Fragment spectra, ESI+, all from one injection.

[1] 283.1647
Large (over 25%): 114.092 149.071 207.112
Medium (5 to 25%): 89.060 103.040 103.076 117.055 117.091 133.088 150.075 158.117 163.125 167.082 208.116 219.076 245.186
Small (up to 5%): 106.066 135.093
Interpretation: Likely formula C14H22N2O4 ([M+H]+, ion C14H23N2O4+). Class: Benzene and substituted derivatives. RT = 1.7 min

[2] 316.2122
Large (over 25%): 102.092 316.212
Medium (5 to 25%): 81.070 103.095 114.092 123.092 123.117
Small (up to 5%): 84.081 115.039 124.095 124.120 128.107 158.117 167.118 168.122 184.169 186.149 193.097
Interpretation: Likely formula C16H29NO5 ([M+H]+, ion C16H30NO5+). Class: Fatty Acyls. RT = 1.8 min.
Structure candidates for C16H29NO5 [M+H]+, most likely first: 0.11 COC(=O)CCC(=O)OCCN1C(C)(C)CC(O)CC1(C)C | 0.03 CC1(C)CC(OC(=O)CCCC(=O)O)CC(C)(C)N1CCO (in silico) | 0.03 COC(=O)CCC(=O)OC1CC(C)(C)N(CCO)C(C)(C)C1 (in silico) | 0.83 other

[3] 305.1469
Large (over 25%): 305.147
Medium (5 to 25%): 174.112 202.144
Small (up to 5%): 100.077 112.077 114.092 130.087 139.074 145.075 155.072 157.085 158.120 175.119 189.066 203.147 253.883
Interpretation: Likely formula C14H22N2O4 ([M+Na]+, ion C14H22N2NaO4+). Class: Benzene and substituted derivatives. This ion alone may not settle the call. RT = 1.8 min

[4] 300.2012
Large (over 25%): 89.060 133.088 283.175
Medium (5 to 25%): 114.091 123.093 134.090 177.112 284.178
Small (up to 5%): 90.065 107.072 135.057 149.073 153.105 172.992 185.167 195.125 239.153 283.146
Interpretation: Best structure, with high confidence: Hexaethylene glycol, OCCOCCOCCOCCOCCOCCO (C12H26O7, [M+NH4]+). Class: Organooxygen compounds. RT = 1.6 min.
Structure candidates for C12H26O7 [M+NH4]+, most likely first: 0.92 Hexaethylene glycol, OCCOCCOCCOCCOCCOCCO | 0.08 other

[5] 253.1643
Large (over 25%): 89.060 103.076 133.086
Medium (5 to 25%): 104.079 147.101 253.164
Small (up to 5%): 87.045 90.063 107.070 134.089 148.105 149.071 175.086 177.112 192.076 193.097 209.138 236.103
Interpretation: The ion is C11H25O6+. Class: Organooxygen compounds. RT = 1.8 min

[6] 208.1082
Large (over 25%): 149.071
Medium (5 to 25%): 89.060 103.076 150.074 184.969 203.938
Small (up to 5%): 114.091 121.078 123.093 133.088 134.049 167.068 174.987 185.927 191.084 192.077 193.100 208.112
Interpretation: Likely formula C10H13N3O2 ([M+H]+, ion C10H14N3O2+). RT = 1.6 min

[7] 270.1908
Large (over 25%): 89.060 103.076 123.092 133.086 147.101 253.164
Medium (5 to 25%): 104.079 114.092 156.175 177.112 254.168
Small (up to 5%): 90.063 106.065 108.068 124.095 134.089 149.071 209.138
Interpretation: Best structure, with high confidence: 2,5,8,11,14-Pentaoxahexadecan-16-ol, COCCOCCOCCOCCOCCO (C11H24O6, [M+NH4]+). Class: Organooxygen compounds. RT = 1.7 min.
Structure candidates for C11H24O6 [M+NH4]+, most likely first: 0.91 2,5,8,11,14-Pentaoxahexadecan-16-ol, COCCOCCOCCOCCOCCO | 0.09 other

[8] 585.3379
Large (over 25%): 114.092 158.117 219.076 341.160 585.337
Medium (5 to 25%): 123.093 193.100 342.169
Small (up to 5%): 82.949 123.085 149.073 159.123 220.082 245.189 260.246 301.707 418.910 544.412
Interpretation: Not annotated. RT = 1.6 min

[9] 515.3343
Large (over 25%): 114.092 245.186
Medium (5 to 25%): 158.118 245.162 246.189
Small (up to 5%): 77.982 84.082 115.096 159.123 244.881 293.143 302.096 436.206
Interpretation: No confident match or formula. RT = 1.6 min

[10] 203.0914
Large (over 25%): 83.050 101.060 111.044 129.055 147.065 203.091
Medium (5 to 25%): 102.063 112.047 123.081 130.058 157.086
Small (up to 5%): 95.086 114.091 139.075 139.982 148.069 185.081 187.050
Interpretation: Likely formula C9H14O5 ([M+H]+, ion C9H15O5+). RT = 1.7 min.
Structure candidates, most likely first: 0.09 6-(2,3-dihydroxypropoxy)-6-oxohexanoic acid, O=C(O)CCCCC(=O)OCC(O)CO as [M+H-H2O]+ | 0.03 6-(oxiran-2-ylmethoxy)-6-oxohexanoic acid, O=C(O)CCCCC(=O)OCC1CO1 as [M+H]+ | 0.03 O=C1CCCCC(=O)OCC(O)CO1 as [M+H]+ (in silico) | 0.85 other

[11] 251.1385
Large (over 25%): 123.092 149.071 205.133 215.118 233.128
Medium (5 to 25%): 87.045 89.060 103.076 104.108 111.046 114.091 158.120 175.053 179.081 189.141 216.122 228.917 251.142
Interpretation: Likely formula C13H18N2O3 ([M+H]+, ion C13H19N2O3+). RT = 1.6 min

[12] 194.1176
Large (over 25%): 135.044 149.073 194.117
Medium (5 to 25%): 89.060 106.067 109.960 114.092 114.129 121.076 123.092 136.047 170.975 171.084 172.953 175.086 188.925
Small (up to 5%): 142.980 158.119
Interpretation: The ion is C11H16NO2+. RT = 1.6 min

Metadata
Source: Homo sapiens
Instrument: Q Exactive
Study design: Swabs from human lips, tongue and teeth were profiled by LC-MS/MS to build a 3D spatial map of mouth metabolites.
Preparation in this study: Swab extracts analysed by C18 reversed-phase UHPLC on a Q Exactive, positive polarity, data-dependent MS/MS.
Method: C18 RP-UHPLC, Q Exactive, positive mode
Material: mouth swab
Title: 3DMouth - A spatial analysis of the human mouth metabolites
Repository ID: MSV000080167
